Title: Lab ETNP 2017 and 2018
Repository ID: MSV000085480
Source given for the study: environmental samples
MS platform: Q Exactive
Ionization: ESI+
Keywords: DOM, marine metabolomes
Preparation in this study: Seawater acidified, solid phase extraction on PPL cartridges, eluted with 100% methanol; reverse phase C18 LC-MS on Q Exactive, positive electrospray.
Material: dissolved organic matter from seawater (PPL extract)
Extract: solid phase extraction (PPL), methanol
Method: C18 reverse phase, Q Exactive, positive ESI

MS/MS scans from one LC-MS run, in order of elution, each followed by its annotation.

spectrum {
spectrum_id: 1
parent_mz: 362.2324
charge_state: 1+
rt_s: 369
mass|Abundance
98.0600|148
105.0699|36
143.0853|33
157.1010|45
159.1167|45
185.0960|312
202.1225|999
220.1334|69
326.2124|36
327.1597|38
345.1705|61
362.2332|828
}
The ion is C21H32NO4+. Confidence 0.99.

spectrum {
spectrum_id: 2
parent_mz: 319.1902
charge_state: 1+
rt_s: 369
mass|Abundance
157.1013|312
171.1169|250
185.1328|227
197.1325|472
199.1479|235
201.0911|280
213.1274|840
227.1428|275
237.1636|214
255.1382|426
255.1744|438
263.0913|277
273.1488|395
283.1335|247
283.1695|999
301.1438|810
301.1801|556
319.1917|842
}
The ion is C19H27O4+. Confidence 0.99.

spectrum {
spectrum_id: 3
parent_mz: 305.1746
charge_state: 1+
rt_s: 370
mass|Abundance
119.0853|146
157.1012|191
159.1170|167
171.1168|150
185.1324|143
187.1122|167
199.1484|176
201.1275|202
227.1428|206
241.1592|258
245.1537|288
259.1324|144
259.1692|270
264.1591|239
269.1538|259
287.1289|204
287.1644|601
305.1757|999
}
The ion is C18H25O4+. Confidence 1.00.

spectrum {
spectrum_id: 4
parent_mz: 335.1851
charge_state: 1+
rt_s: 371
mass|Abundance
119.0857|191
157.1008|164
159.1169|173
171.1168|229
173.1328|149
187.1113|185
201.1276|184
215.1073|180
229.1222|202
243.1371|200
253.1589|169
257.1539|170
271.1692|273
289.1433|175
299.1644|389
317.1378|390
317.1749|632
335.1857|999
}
The ion is C19H27O5+. Confidence 1.00.

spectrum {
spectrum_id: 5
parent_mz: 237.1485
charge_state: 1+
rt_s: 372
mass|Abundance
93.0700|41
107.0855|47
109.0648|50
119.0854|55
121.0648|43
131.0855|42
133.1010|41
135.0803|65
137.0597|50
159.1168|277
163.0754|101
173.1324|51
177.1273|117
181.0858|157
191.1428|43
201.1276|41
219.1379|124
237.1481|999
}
Ion C14H21O3+, likely [M+H]+ of C14H20O3; structure open. Confidence 0.90.

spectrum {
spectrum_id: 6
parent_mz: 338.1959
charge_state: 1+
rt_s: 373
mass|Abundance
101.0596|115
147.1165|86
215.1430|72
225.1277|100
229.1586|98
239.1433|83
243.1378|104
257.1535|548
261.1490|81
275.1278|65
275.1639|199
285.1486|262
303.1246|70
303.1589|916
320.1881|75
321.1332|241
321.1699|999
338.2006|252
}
Ion C18H28NO5+, likely [M+NH4]+ of C18H24O5; structure open. Confidence 0.98.

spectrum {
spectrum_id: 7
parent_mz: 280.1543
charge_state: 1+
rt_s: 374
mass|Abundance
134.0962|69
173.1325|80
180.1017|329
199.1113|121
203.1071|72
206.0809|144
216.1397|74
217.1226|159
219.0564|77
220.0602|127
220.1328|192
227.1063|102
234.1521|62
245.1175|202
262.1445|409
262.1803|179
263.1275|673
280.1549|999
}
The ion is C15H22NO4+. Confidence 1.00.

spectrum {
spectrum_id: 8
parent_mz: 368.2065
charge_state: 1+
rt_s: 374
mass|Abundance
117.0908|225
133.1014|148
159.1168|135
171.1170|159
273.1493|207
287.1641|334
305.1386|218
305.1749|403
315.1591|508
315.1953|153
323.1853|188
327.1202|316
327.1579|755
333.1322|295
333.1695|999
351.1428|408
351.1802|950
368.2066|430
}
Ion C19H30NO6+, likely [M+NH4]+ of C19H26O6; structure open. Confidence 0.94.

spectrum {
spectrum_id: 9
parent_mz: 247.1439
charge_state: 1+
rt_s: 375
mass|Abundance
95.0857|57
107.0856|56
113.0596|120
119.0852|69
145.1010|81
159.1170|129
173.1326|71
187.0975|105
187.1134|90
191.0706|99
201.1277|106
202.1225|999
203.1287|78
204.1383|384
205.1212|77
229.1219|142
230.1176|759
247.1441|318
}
The ion is C14H19N2O2+. Confidence 0.97.

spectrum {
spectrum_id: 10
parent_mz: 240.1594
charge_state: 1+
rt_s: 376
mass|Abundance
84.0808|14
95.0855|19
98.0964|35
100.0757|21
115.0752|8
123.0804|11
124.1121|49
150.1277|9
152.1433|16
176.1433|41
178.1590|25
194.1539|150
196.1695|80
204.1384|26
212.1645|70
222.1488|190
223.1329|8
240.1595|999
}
The ion is C13H22NO3+. Confidence 1.00.

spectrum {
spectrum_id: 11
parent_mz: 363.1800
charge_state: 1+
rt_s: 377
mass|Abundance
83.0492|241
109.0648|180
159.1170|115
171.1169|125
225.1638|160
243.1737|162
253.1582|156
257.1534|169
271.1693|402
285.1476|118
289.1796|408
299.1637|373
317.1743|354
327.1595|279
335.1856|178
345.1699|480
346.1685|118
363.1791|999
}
The ion is C20H27O6+. Confidence 1.00.

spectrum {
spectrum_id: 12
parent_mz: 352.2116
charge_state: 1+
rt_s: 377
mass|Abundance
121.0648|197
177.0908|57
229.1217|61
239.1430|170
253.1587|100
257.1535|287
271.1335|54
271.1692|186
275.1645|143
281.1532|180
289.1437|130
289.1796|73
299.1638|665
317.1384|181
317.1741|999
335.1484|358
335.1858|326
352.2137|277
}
Ion C19H30NO5+, likely [M+NH4]+ of C19H26O5; structure open. Confidence 0.94.
